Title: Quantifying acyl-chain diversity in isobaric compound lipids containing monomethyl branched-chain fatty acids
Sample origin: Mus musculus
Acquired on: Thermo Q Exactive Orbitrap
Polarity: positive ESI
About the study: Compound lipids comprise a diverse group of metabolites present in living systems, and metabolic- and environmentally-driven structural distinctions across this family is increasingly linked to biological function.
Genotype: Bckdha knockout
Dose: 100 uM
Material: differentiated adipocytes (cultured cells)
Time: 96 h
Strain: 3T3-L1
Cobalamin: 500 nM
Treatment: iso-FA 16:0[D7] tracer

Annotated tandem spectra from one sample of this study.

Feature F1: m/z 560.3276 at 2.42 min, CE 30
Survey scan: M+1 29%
59.0493,0.202 <C3H7O+>
69.0336,0.087 <C4H5O+>
73.0282,0.121 <C3H5O2+>
87.0439,0.389 <C4H7O2+>
89.0596,1.000 <C4H9O2+>
92.0107,0.201
99.0440,0.166 <C5H7O2+>
101.0594,0.122 <C5H9O2+>
111.0442,0.172 <C6H7O2+>
133.0857,0.510 <C6H13O3+>
155.0696,0.110 <C8H11O3+>
173.0803,0.095 <C8H13O4+>
177.1119,0.128 <C8H17O4+>
484.2627,0.095
Identity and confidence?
C24H50NO13+; most likely C24H46O13 as [M+NH4]+. No structure assigned.

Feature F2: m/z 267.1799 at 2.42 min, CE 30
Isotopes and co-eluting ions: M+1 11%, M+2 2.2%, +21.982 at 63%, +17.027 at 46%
59.0492,0.625 <C3H7O+>
69.0703,0.057 <C5H9+ loss of C7H18O6>
73.0285,0.065 <C3H5O2+ loss of C9H22O4>
77.1099,0.049
89.0595,1.000 <C4H9O2+ loss of C8H18O4>
91.0141,0.050
92.0070,0.066
103.0753,0.196 <C5H11O2+ loss of C7H16O4>
133.0865,0.210 <C6H13O3+ loss of C6H14O3>
147.1012,0.069 <C7H15O3+ loss of C5H12O3>
151.0969,0.076 <C6H15O4+ loss of C6H12O2>
214.7768,0.048
Annotation?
C12H27O6+; most likely C12H26O6 as [M+H]+. No structure assigned.
Possible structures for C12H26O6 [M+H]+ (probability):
  CC(O)COCCOCCOCCOCC(C)O, p=8%
  CC(CO)OCCOCCOCCOC(C)CO, p=5%
  OCCCOCCOCCOCCOCCCO, p=5%
  CC(CO)OCC(C)OCCOCCOCCO (in silico), p=4%
  CC(O)COC(C)COCCOCCOCCO (in silico), p=3%
  something else, p=75%

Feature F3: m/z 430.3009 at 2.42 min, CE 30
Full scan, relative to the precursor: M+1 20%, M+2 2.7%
59.0492,0.318 <C3H7O+>
87.0438,0.193 <C4H7O2+>
89.0594,1.000 <C4H9O2+>
90.9765,0.393
92.0103,0.091
101.0597,0.079 <C5H9O2+>
103.0752,0.194 <C5H11O2+>
133.0857,0.646 <C6H13O3+>
147.1009,0.149 <C7H15O3+>
158.9629,0.276
226.9507,0.184
354.9326,0.063
Best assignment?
C19H44NO9+; most likely C19H40O9 as [M+NH4]+. No structure assigned.

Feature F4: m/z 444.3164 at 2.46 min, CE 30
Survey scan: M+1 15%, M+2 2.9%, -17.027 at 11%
59.0492,0.526 <C3H7O+>
87.0437,0.320 <C4H7O2+>
89.0597,1.000 <C4H9O2+>
92.0086,0.159
101.0598,0.103 <C5H9O2+>
103.0751,0.378 <C5H11O2+>
133.0856,0.426 <C6H13O3+>
147.1016,0.211 <C7H15O3+>
191.1275,0.065 <C9H19O4+>
205.1433,0.076 <C10H21O4+>
262.1838,0.071
324.9171,0.071
372.3884,0.076
418.7054,0.070
Best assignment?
C20H46NO9+; most likely C20H42O9 as [M+NH4]+. No structure assigned.

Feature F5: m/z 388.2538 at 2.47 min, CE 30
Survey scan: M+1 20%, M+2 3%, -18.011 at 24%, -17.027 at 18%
87.0439,0.074 <C4H7O2+>
89.0595,1.000 <C4H9O2+ (piece *CCOCCO)>
92.0111,0.061
133.0859,0.575 <C6H13O3+ (piece *CCOCCOCCO)>
177.1115,0.140 <C8H17O4+ (piece *CCOCCOCCOCCO)>
371.2282,0.074
Annotation?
[M+NH4]+ of C16H34O9: Octaethylene glycol, OCCOCCOCCOCCOCCOCCOCCOCCO. Likely class: Organooxygen compounds.
Possible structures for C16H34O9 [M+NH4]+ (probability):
  Octaethylene glycol, OCCOCCOCCOCCOCCOCCOCCOCCO, p=91%
  something else, p=9%

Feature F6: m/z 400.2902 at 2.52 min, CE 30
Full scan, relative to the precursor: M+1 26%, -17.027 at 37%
59.0493,0.825 <C3H7O+>
73.0283,0.163 <C3H5O2+>
87.0439,0.357 <C4H7O2+>
89.0597,1.000 <C4H9O2+>
92.0096,0.113
93.0587,0.080
101.0597,0.212 <C5H9O2+>
103.0748,0.473 <C5H11O2+>
131.0919,0.078
133.0863,0.303 <C6H13O3+>
147.1017,0.330 <C7H15O3+>
161.1162,0.096 <C8H17O3+>
296.9112,0.088
331.8714,0.099
What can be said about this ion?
C18H42NO8+; most likely C18H38O8 as [M+NH4]+. No structure assigned. Likely class: Organooxygen compounds.

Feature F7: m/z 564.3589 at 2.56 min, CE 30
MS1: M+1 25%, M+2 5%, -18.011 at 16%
59.8920,0.070
84.9835,0.084
87.0441,0.185 <C4H7O2+>
89.0597,1.000 <C4H9O2+ (piece *CCOCCO)>
92.0062,0.135
92.0109,0.149
131.0705,0.090 <C6H11O3+>
133.0855,0.612 <C6H13O3+ (piece *CCOCCOCCO)>
177.1121,0.164 <C8H17O4+ (piece *CCOCCOCCOCCO)>
193.2399,0.086
256.1793,0.096
317.0311,0.115
333.4111,0.100
562.1388,0.117
Best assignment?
[M+NH4]+ of C24H50O13: dodecaethylene glycol, OCCOCCOCCOCCOCCOCCOCCOCCOCCOCCOCCOCCO.
Possible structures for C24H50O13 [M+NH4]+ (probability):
  dodecaethylene glycol, OCCOCCOCCOCCOCCOCCOCCOCCOCCOCCOCCOCCO, p=93%
  something else, p=7%

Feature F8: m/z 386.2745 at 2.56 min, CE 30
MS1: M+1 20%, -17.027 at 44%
59.0491,0.422 <C3H7O+>
87.0442,0.233 <C4H7O2+>
89.0595,1.000 <C4H9O2+>
92.0097,0.105
103.0747,0.309 <C5H11O2+>
131.0700,0.094 <C6H11O3+>
133.0859,0.602 <C6H13O3+>
147.1019,0.189 <C7H15O3+>
191.1284,0.087
256.8128,0.060
Identity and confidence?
C17H40NO8+; most likely C17H36O8 as [M+NH4]+. No structure assigned. Likely class: Organooxygen compounds.

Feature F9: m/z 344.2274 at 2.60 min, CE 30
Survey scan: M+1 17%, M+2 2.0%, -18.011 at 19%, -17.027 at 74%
71.9835,0.031
83.9842,0.037
87.0438,0.068 <C4H7O2+>
89.0594,1.000 <C4H9O2+ (piece *CCOCCO)>
107.0708,0.034
121.0379,0.035
133.0856,0.596 <C6H13O3+ (piece *CCOCCOCCO)>
177.1119,0.125 <C8H17O4+ (piece *CCOCCOCCOCCO)>
252.8347,0.046
327.1996,0.162 <C14H31O8+ loss of NH3>
Identity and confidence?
[M+NH4]+ of C14H30O8: heptaethylene glycol, OCCOCCOCCOCCOCCOCCOCCO.
Possible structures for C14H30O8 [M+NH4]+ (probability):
  heptaethylene glycol, OCCOCCOCCOCCOCCOCCOCCO, p=95%
  something else, p=5%

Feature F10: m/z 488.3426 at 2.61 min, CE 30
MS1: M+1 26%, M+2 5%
59.0492,0.362 <C3H7O+>
73.0283,0.076 <C3H5O2+>
80.9477,0.146
87.0438,0.250 <C4H7O2+>
89.0595,1.000 <C4H9O2+>
90.9764,0.115
92.0095,0.085
101.0598,0.092 <C5H9O2+>
103.0753,0.172 <C5H11O2+>
133.0856,0.406 <C6H13O3+>
147.1015,0.156 <C7H15O3+>
158.9636,0.204
216.9223,0.178
465.3932,0.072
Identity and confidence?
C22H50NO10+; most likely C22H46O10 as [M+NH4]+. No structure assigned.
Possible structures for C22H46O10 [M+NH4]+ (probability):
  CCCOCCOCCOCCOCCOCCOCCOCCOCCOCCOC, p=28%
  COCCOCCOCCOCCOCCOCCOCCOCCOCCOC(C)C, p=11%
  something else, p=61%

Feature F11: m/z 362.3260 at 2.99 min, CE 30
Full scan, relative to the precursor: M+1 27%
70.0649,0.023 <C4H8N+>
76.0269,0.020
92.0104,0.076
102.0913,0.040 <C5H12NO+>
120.8399,0.023
146.1175,0.035 <C7H16NO2+>
160.8554,0.025
256.2625,0.326 <C16H34NO+ loss of C4H10O3>
256.2862,0.035
300.2890,0.402 <C18H38NO2+ loss of C2H6O2>
362.3255,1.000 <precursor>
Best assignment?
Composition C20H44NO4+; not identified further.

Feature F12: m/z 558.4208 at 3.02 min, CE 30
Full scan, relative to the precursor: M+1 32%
57.0336,0.101 <C3H5O+>
57.0701,0.032
59.0492,1.000 <C3H7O+>
89.0594,0.123 <C4H9O2+ (piece *COC(C)CO)>
101.0959,0.053 <C6H13O+>
103.0752,0.053 <C5H11O2+ (piece *C(C)OCC(C)O)>
115.0746,0.056 <C6H11O2+>
117.0907,0.285 <C6H13O2+>
133.0853,0.040 <C6H13O3+>
159.1384,0.032
175.1322,0.069 <C9H19O3+>
Annotation?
[M+NH4]+ of C27H56O10: PPG (9), CC(O)COC(C)COC(C)COC(C)COC(C)COC(C)COC(C)COC(C)COC(C)CO.
Possible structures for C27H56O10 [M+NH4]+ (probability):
  PPG (9), CC(O)COC(C)COC(C)COC(C)COC(C)COC(C)COC(C)COC(C)COC(C)CO, p=94%
  something else, p=6%

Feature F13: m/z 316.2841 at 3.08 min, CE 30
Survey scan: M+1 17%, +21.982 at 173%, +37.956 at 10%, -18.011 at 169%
57.0700,0.804 <C4H9+>
69.0698,1.000 <C5H9+>
71.0852,0.547 <C5H11+>
81.0695,0.483 <C6H9+>
83.0854,0.718 <C6H11+>
92.0099,0.807
95.0855,0.681 <C7H11+>
97.1009,0.644 <C7H13+>
102.0910,0.692
109.1009,0.778 <C8H13+>
123.1166,0.482 <C9H15+ loss of C9H23NO3>
141.1274,0.511 <C9H17O+ loss of C9H21NO2>
245.2259,0.737 <C18H29+ loss of H9NO3>
263.2357,0.684 <C18H31O+ loss of 2 H2O + NH3>
Which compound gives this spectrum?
Composition C18H38NO3+; not identified further.

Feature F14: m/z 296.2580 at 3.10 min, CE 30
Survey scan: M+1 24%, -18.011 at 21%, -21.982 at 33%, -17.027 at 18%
67.0543,0.444 <C5H7+>
71.0854,0.385 <C5H11+>
81.0698,0.739 <C6H9+>
92.0062,0.308
95.0851,0.870 <C7H11+>
109.1010,0.461 <C8H13+ loss of C10H21NO2>
121.1011,0.729 <C9H13+ loss of C9H21NO2>
135.1166,0.435 <C10H15+ loss of C8H19NO2>
141.1269,0.311 <C9H17O+ loss of C9H17NO>
155.1429,0.323 <C10H19O+ loss of C8H15NO>
243.2095,0.303 <C18H27+ loss of 2 H2O + NH3>
261.2200,0.870 <C18H29O+ loss of H2O + NH3>
279.2314,1.000 <C18H31O2+ loss of NH3>
296.2586,0.338 <precursor>
Best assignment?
Composition C18H34NO2+; not identified further.

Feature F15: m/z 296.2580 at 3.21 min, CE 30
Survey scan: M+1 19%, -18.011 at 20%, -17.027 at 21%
57.0700,0.491 <C4H9+>
67.0541,0.571 <C5H7+>
69.0698,0.363 <C5H9+>
71.0855,0.343 <C5H11+>
81.0698,0.976 <C6H9+>
95.0853,1.000 <C7H11+>
109.1009,0.601 <C8H13+ loss of C10H21NO2>
121.1006,0.751 <C9H13+ loss of C9H21NO2>
135.1169,0.490 <C10H15+ loss of C8H19NO2>
155.1428,0.381 <C10H19O+ loss of C8H15NO>
167.1444,0.305
261.2205,0.736 <C18H29O+ loss of H2O + NH3>
279.2307,0.939 <C18H31O2+ loss of NH3>
287.8570,0.343
Annotation?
Composition C18H34NO2+; not identified further.

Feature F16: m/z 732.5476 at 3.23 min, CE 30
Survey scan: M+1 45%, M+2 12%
57.0334,0.105 <C3H5O+>
57.0698,0.055 <C4H9+>
59.0492,1.000 <C3H7O+>
89.0594,0.057 <C4H9O2+ (piece *COC(C)CO)>
92.0105,0.150
99.0804,0.050 <C6H11O+>
101.0960,0.073 <C6H13O+>
103.0752,0.046 <C5H11O2+ (piece *C(C)OCC(C)O)>
115.0751,0.073 <C6H11O2+>
117.0908,0.260 <C6H13O2+>
143.8875,0.046
159.1380,0.049 <C9H19O2+>
175.1326,0.107 <C9H19O3+>
223.0005,0.044
What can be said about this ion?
[M+NH4]+ of C36H74O13: PPG (12), CC(O)COC(C)COC(C)COC(C)COC(C)COC(C)COC(C)COC(C)COC(C)COC(C)COC(C)COC(C)CO. Likely class: Organooxygen compounds.
Possible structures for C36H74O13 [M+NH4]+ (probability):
  PPG (12), CC(O)COC(C)COC(C)COC(C)COC(C)COC(C)COC(C)COC(C)COC(C)COC(C)COC(C)COC(C)CO, p=91%
  something else, p=9%

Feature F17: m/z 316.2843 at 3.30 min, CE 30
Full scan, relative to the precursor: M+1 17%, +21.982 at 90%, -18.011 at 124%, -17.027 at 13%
57.0700,1.000 <C4H9+>
69.0694,0.421 <C5H9+>
71.0852,0.680 <C5H11+>
81.0698,0.556 <C6H9+>
83.0854,0.511 <C6H11+>
95.0853,0.861 <C7H11+>
97.1010,0.722 <C7H13+>
106.0863,0.727
119.0854,0.498 <C9H11+ loss of C9H27NO3>
123.1161,0.591 <C9H15+ loss of C9H23NO3>
133.1005,0.454 <C10H13+ loss of C8H25NO3>
232.9271,0.901
243.2774,0.392
245.2258,0.665 <C18H29+ loss of H9NO3>
Annotation?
Composition C18H38NO3+; not identified further.

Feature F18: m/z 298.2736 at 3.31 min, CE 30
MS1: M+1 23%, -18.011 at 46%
57.0700,0.624 <C4H9+>
69.0697,0.877 <C5H9+>
71.0854,0.556 <C5H11+>
81.0695,0.973 <C6H9+>
83.0854,0.872 <C6H11+>
85.1007,0.521 <C6H13+>
95.0852,0.758 <C7H11+>
97.1011,0.691 <C7H13+>
107.0851,0.447 <C8H11+ loss of C10H25NO2>
109.1010,1.000 <C8H13+ loss of C10H23NO2>
111.1166,0.534 <C8H15+ loss of C10H21NO2>
155.1430,0.421 <C10H19O+ loss of C8H17NO>
245.2256,0.692 <C18H29+ loss of 2 H2O + NH3>
298.2728,0.510 <precursor>
Identity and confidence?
Composition C18H36NO2+; not identified further.

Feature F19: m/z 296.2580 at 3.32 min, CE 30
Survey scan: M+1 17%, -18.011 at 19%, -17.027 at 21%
57.0698,0.289 <C4H9+>
69.0695,0.287 <C5H9+>
71.0854,0.386 <C5H11+>
81.0697,0.847 <C6H9+>
92.0082,0.325
95.0853,1.000 <C7H11+>
121.1011,0.288 <C9H13+ loss of C9H21NO2>
135.1168,0.326 <C10H15+ loss of C8H19NO2>
155.1422,0.771 <C10H19O+ loss of C8H15NO>
261.2215,0.638 <C18H29O+ loss of H2O + NH3>
279.2303,1.000 <C18H31O2+ loss of NH3>
Which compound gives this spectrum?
Composition C18H34NO2+; not identified further.

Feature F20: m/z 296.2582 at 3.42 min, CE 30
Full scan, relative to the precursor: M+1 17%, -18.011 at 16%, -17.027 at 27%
57.0698,0.319 <C4H9+>
67.0542,0.181 <C5H7+>
71.0854,0.292 <C5H11+>
81.0698,0.581 <C6H9+>
85.1009,0.320 <C6H13+>
92.0091,0.227
95.0853,0.580 <C7H11+>
155.1429,0.628 <C10H19O+ loss of C8H15NO>
160.1649,0.228
162.1284,0.187
213.1593,0.187
261.2205,0.548 <C18H29O+ loss of H2O + NH3>
279.2313,1.000 <C18H31O2+ loss of NH3>
291.3290,0.193
Best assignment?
Composition C18H34NO2+; not identified further.

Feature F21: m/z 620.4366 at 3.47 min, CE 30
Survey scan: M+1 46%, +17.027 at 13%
57.0700,0.362 <C4H9+>
87.0438,0.141 <C4H7O2+>
89.0595,1.000 <C4H9O2+>
92.0099,0.128
121.0646,0.243 <C8H9O+>
133.0857,0.641 <C6H13O3+>
147.0797,0.180 <C10H11O+>
165.0906,0.241 <C10H13O2+>
177.1130,0.167
215.9232,0.120
233.1884,0.236 <C16H25O+>
263.9539,0.108
277.2148,0.403 <C18H29O2+>
345.0922,0.115
What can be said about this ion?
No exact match. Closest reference: Nonoxynol-9, CCCCCCCCCc1ccc(OCCOCCOCCOCCOCCOCCOCCOCCOCCO)cc1 ([M+NH4]+ 634.4525), shifted by -14.0157 (-CH2). (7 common, 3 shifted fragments) Ion C32H62NO10+, neutral C32H58O10. The link is tentative.

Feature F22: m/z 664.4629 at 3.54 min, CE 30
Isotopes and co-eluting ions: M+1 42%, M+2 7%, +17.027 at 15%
57.0699,0.531 <C4H9+>
87.0438,0.104 <C4H7O2+>
89.0594,1.000 <C4H9O2+>
92.0112,0.085
121.0649,0.178 <C8H9O+>
133.0854,0.618 <C6H13O3+>
147.0800,0.096 <C10H11O+>
165.0907,0.211 <C10H13O2+>
177.1112,0.159 <C8H17O4+>
178.9599,0.094
233.1888,0.303 <C16H25O+>
277.2146,0.469 <C18H29O2+>
628.8256,0.093
634.7146,0.094
Annotation?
C34H66NO11+; most likely C34H62O11 as [M+NH4]+. No structure assigned.
Possible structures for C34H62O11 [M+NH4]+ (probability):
  Oxtoxynol-10, CC(C)(C)CC(C)(C)c1ccc(OCCOCCOCCOCCOCCOCCOCCOCCOCCOCCO)cc1, p=48%
  CCCCCCCCc1ccc(OCCOCCOCCOCCOCCOCCOCCOCCOCCOCCO)cc1, p=10%
  something else, p=42%

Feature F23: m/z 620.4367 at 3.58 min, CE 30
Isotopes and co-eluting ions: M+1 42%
57.0699,0.570 <C4H9+>
73.0652,0.079
87.0441,0.173 <C4H7O2+>
89.0594,1.000 <C4H9O2+>
92.0104,0.101
121.0650,0.182 <C8H9O+>
133.0858,0.787 <C6H13O3+>
147.0798,0.092 <C10H11O+>
162.2108,0.081
165.0912,0.183 <C10H13O2+>
177.1113,0.134 <C8H17O4+>
233.1887,0.437 <C16H25O+>
272.8774,0.083
277.2155,0.493 <C18H29O2+>
What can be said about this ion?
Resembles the [M+NH4]+ spectrum of Nonoxynol-9 (CCCCCCCCCc1ccc(OCCOCCOCCOCCOCCOCCOCCOCCOCCO)cc1, m/z 634.4525); the precursor differs by -CH2. (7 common, 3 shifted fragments) So [M+NH4]+ of C32H58O10. Suggests one CH2 fewer (demethylated form or lower homolog). The link is tentative.

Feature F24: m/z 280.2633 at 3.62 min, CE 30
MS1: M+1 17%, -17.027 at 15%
55.0542,0.400 <C4H7+>
67.0541,0.396 <C5H7+>
69.0697,0.793 <C5H9+>
81.0697,0.757 <C6H9+ loss of C12H25NO>
83.0856,0.457 <C6H11+ loss of C12H23NO>
95.0854,1.000 <C7H11+ loss of C11H23NO>
109.1009,0.562 <C8H13+ loss of C10H21NO>
133.1017,0.408 <C10H13+ loss of C8H21NO>
135.1167,0.356 <C10H15+ loss of C8H19NO>
149.0225,0.667
150.0262,0.896
245.2243,0.369
263.2354,0.415 <C18H31O+ loss of NH3>
280.2616,0.465 <precursor>
Which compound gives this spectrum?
Composition C18H34NO+; not identified further.

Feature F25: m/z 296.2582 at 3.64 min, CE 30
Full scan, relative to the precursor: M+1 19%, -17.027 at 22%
57.0699,0.910 <C4H9+>
67.0543,0.398 <C5H7+>
71.0856,0.515 <C5H11+>
81.0698,1.000 <C6H9+>
95.0852,0.688 <C7H11+>
107.0856,0.309 <C8H11+ loss of C10H23NO2>
109.1009,0.466 <C8H13+ loss of C10H21NO2>
123.1165,0.518 <C9H15+ loss of C9H19NO2>
127.1112,0.604 <C8H15O+ loss of C10H19NO>
135.1167,0.337 <C10H15+ loss of C8H19NO2>
155.1421,0.311 <C10H19O+ loss of C8H15NO>
243.2094,0.349 <C18H27+ loss of 2 H2O + NH3>
261.2204,0.617 <C18H29O+ loss of H2O + NH3>
279.2307,0.868 <C18H31O2+ loss of NH3>
Best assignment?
Composition C18H34NO2+; not identified further.

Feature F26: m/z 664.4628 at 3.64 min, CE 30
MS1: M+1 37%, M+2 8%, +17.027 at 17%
57.0698,0.369 <C4H9+>
72.9118,0.074
87.0437,0.151 <C4H7O2+>
89.0594,1.000 <C4H9O2+>
92.0103,0.106
120.9287,0.101
121.0645,0.086 <C8H9O+>
133.0855,0.547 <C6H13O3+>
147.0798,0.107 <C10H11O+>
177.1117,0.123 <C8H17O4+>
233.1885,0.220 <C16H25O+>
277.2151,0.308 <C18H29O2+>
345.9646,0.094
Best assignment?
C34H66NO11+; most likely C34H62O11 as [M+NH4]+. No structure assigned.
Possible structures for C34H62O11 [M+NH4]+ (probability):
  Oxtoxynol-10, CC(C)(C)CC(C)(C)c1ccc(OCCOCCOCCOCCOCCOCCOCCOCCOCCOCCO)cc1, p=48%
  CCCCCCCCc1ccc(OCCOCCOCCOCCOCCOCCOCCOCCOCCOCCO)cc1, p=10%
  something else, p=42%

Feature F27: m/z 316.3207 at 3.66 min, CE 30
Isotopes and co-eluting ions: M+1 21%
57.0699,0.054 <C4H9+>
88.0754,0.095
106.0862,0.171
256.8446,0.043
302.3173,0.039
316.3203,1.000 <precursor>
Best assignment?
Composition C19H42NO2+; not identified further.

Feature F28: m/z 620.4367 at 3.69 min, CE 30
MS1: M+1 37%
57.0699,0.728 <C4H9+>
87.0438,0.172 <C4H7O2+>
89.0595,1.000 <C4H9O2+>
92.0092,0.102
121.0650,0.323 <C8H9O+>
129.0116,0.081
133.0850,0.597 <C6H13O3+>
147.0806,0.102 <C10H11O+>
165.0914,0.239 <C10H13O2+>
177.1119,0.199 <C8H17O4+>
233.1892,0.424 <C16H25O+>
277.2151,0.582 <C18H29O2+>
407.2867,0.096
What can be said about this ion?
C32H62NO10+; most likely C32H58O10 as [M+NH4]+. No structure assigned.
Possible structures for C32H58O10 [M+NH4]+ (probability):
  Igepal CA, CC(C)(C)CC(C)(C)c1ccc(OCCOCCOCCOCCOCCOCCOCCOCCOCCO)cc1, p=48%
  CCCCCCCCc1ccc(OCCOCCOCCOCCOCCOCCOCCOCCOCCO)cc1, p=10%
  something else, p=42%

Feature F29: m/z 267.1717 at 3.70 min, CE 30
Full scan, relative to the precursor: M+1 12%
98.9840,1.000 <H4O4P+ loss of C12H24>
155.0454,0.063 <C4H12O4P+ loss of C8H16>
Which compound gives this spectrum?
Composition C12H28O4P+; not identified further. Likely class: Organic phosphoric acids and derivatives.
Possible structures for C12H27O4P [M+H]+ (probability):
  Tributyl phosphate, CCCCOP(=O)(OCCCC)OCCCC, p=22%
  Triisobutyl phosphate, CC(C)COP(=O)(OCC(C)C)OCC(C)C, p=5%
  something else, p=73%

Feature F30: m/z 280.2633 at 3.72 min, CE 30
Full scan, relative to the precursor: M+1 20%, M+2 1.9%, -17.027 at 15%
57.0699,0.525 <C4H9+>
67.0542,0.631 <C5H7+>
69.0698,0.780 <C5H9+>
81.0696,0.836 <C6H9+ loss of C12H25NO>
83.0852,0.639 <C6H11+ loss of C12H23NO>
92.0087,0.743
95.0852,1.000 <C7H11+ loss of C11H23NO>
97.1011,0.375 <C7H13+ loss of C11H21NO>
109.1009,0.777 <C8H13+ loss of C10H21NO>
149.0232,0.703
150.0270,0.741
245.2256,0.643 <C18H29+ loss of H2O + NH3>
263.2359,0.443 <C18H31O+ loss of NH3>
280.2637,0.562 <precursor>
What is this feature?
Composition C18H34NO+; not identified further.

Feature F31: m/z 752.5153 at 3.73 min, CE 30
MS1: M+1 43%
57.0699,0.567 <C4H9+>
87.0438,0.250 <C4H7O2+>
89.0594,1.000 <C4H9O2+>
92.0099,0.255
133.0858,0.615 <C6H13O3+>
160.0939,0.155
233.1903,0.286 <C16H25O+>
277.2166,0.287
309.7080,0.156
325.0217,0.174
512.4283,0.203 <C30H58NO5+>
Identity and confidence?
Composition C38H74NO13+; not identified further.

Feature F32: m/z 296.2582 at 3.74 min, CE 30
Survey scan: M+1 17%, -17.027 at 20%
57.0701,1.000 <C4H9+>
67.0544,0.444 <C5H7+>
71.0855,0.594 <C5H11+>
81.0699,0.599 <C6H9+>
93.0698,0.241 <C7H9+>
95.0857,0.669 <C7H11+>
109.1015,0.445 <C8H13+ loss of C10H21NO2>
121.1010,0.419 <C9H13+ loss of C9H21NO2>
127.1120,0.431 <C8H15O+ loss of C10H19NO>
155.1421,0.265 <C10H19O+ loss of C8H15NO>
169.1218,0.268 <C10H17O2+ loss of C8H17N>
183.1378,0.234 <C11H19O2+ loss of C7H15N>
261.2220,0.402
279.2310,0.766 <C18H31O2+ loss of NH3>
What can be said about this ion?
Composition C18H34NO2+; not identified further.

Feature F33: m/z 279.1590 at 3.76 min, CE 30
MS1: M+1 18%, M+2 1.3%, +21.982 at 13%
57.0699,0.092 <C4H9+>
71.0852,0.035
80.9478,0.038
149.0229,1.000 <C8H5O3+ loss of C8H18O>
219.0564,0.056
223.0747,0.046
Identity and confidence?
Composition C16H23O4+; not identified further. Possibly formed in the source.
